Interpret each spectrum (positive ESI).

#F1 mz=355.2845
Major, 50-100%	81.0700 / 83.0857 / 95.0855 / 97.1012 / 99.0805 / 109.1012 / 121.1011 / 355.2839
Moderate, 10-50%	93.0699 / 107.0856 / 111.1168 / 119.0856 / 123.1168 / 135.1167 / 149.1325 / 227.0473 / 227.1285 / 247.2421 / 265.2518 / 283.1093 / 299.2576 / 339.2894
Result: The ion is C21H39O4+. Confidence 1.00. RT = 370 s.
Assigned peaks: m/z 81.0700 C6H9+ | m/z 83.0857 C6H11+ | m/z 93.0699 C7H9+ | m/z 95.0855 C7H11+ | m/z 97.1012 C7H13+ | m/z 99.0805 C6H11O+ | m/z 107.0856 C8H11+ | m/z 109.1012 C8H13+ | m/z 111.1168 C8H15+ | m/z 119.0856 C9H11+ | m/z 227.1285 C12H19O4+ | m/z 247.2421 C18H31+ | m/z 265.2518 C18H33O+ | m/z 299.2576 C18H35O3+ | m/z 355.2839 C21H39O4+ (precursor)

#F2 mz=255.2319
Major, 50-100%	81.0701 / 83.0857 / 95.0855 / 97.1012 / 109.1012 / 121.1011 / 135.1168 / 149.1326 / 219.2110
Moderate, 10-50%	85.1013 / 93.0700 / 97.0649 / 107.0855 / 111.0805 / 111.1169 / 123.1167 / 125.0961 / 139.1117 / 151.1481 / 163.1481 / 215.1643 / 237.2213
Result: The ion is C16H31O2+. Confidence 1.00. RT = 374 s.
Assigned peaks: m/z 81.0701 C6H9+ | m/z 83.0857 C6H11+ | m/z 85.1013 C6H13+ | m/z 93.0700 C7H9+ | m/z 95.0855 C7H11+ | m/z 97.0649 C6H9O+ | m/z 97.1012 C7H13+ | m/z 107.0855 C8H11+ | m/z 109.1012 C8H13+ | m/z 111.0805 C7H11O+ | m/z 111.1169 C8H15+ | m/z 125.0961 C8H13O+ | m/z 139.1117 C9H15O+ | m/z 151.1481 C11H19+ | m/z 219.2110 C16H27+ | m/z 237.2213 C16H29O+

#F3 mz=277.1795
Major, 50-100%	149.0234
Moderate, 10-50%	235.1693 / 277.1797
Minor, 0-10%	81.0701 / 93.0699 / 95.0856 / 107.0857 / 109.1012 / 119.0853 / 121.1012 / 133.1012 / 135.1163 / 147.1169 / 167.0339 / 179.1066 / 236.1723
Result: The ion is C17H25O3+. Confidence 0.97. RT = 373 s.
Assigned peaks: m/z 149.0234 C8H5O3+ | m/z 235.1693 C15H23O2+ | m/z 277.1797 C17H25O3+ (precursor)
Candidates for C17H24O3 [M+H]+, with the chance of each: cyclandelate, CC1CC(OC(=O)C(O)c2ccccc2)CC(C)(C)C1 (0.36) | CC(=O)Oc1c(C)cc2c(c1O)C(C)CCC2C(C)C (0.03) | none of these (0.61)

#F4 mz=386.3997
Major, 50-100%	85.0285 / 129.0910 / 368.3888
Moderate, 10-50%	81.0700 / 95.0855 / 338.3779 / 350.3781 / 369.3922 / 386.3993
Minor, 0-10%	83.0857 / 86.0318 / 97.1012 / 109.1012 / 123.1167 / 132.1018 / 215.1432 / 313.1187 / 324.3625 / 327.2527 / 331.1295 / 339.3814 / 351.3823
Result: C24H52NO2+; most likely C24H51NO2 as [M+H]+. No structure assigned. Confidence 0.91. RT = 376 s.
Assigned peaks: m/z 81.0700 C6H9+ | m/z 83.0857 C6H11+ | m/z 95.0855 C7H11+ | m/z 97.1012 C7H13+ | m/z 109.1012 C8H13+ | m/z 129.0910 C7H13O2+ | m/z 132.1018 C6H14NO2+ | m/z 338.3779 C23H48N+ | m/z 350.3781 C24H48N+ | m/z 368.3888 C24H50NO+ | m/z 386.3993 C24H52NO2+ (precursor)

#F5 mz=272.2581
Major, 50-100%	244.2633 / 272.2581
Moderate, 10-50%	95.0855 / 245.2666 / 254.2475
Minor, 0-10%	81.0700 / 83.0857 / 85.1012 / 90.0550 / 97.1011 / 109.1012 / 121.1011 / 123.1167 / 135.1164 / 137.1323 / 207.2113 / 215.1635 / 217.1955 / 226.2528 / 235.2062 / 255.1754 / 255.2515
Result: The ion is C16H34NO2+. Confidence 0.92. RT = 376 s.
Assigned peaks: m/z 81.0700 C6H9+ | m/z 83.0857 C6H11+ | m/z 85.1012 C6H13+ | m/z 90.0550 C3H8NO2+ | m/z 95.0855 C7H11+ | m/z 97.1011 C7H13+ | m/z 109.1012 C8H13+ | m/z 244.2633 C15H34NO+ | m/z 254.2475 C16H32NO+ | m/z 272.2581 C16H34NO2+ (precursor)

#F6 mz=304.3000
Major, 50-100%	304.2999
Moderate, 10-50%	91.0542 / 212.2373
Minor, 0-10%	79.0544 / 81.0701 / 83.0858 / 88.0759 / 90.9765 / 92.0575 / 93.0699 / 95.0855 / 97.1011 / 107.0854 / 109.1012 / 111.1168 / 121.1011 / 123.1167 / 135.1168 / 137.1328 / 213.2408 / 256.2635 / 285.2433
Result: Benzododecinium, CCCCCCCCCCCC[N+](C)(C)Cc1ccccc1 or a close isomer (C21H38N, [M]+). Class: Benzene and substituted derivatives. Confidence 0.93. RT = 372 s.
Assigned peaks: m/z 81.0701 C6H9+ | m/z 91.0542 C7H7+ | m/z 93.0699 C7H9+ | m/z 95.0855 C7H11+ | m/z 109.1012 C8H13+ | m/z 212.2373 C14H30N+ | m/z 304.2999 C21H38N+ (precursor)
Candidates for C21H38N [M]+, with the chance of each: Benzododecinium, CCCCCCCCCCCC[N+](C)(C)Cc1ccccc1 (0.93) | none of these (0.07)

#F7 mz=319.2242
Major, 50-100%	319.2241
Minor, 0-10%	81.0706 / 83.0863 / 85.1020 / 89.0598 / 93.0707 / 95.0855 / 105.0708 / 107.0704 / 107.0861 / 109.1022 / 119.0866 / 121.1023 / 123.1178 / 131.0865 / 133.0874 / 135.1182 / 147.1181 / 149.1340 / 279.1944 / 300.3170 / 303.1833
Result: C18H32NaO3+; most likely C18H32O3 as [M+Na]+. No structure assigned. Confidence 0.90. RT = 377 s.
Assigned peaks: m/z 81.0706 C6H9+ | m/z 83.0863 C6H11+ | m/z 85.1020 C6H13+ | m/z 93.0707 C7H9+ | m/z 95.0855 C7H11+ | m/z 105.0708 C8H9+ | m/z 107.0704 C4H11O3+ | m/z 107.0861 C8H11+ | m/z 109.1022 C8H13+ | m/z 131.0865 C10H11+ | m/z 319.2241 C18H32NaO3+ (precursor)

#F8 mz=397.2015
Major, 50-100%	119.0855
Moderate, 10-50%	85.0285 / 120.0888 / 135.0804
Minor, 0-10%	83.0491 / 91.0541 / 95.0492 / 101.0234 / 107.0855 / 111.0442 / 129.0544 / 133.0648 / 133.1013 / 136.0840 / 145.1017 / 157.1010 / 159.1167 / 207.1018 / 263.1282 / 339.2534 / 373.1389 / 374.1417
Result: The ion is C24H29O5+. Confidence 0.96. RT = 372 s.
Assigned peaks: m/z 85.0285 C4H5O2+ | m/z 107.0855 C8H11+ | m/z 119.0855 C9H11+ | m/z 133.0648 C9H9O+ | m/z 135.0804 C9H11O+
Candidates for C24H30O6 [M+H-H2O]+, with the chance of each: Dimethyldibenzylidene sorbitol, Cc1ccc(C2OC3COC(c4ccc(C)c(C)c4)OC3C(C(O)CO)O2)cc1C (0.21) | Cc1ccc(C)c(C2OC3COC(c4cc(C)ccc4C)OC3C(C(O)CO)O2)c1 (0.07) | none of these (0.72)

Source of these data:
The study covers: Homo sapiens, Propionibacterium acnes
MS platform: Q Exactive
Preparation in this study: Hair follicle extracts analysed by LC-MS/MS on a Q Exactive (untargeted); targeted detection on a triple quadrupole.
Data set: hair follicles propimycin detection
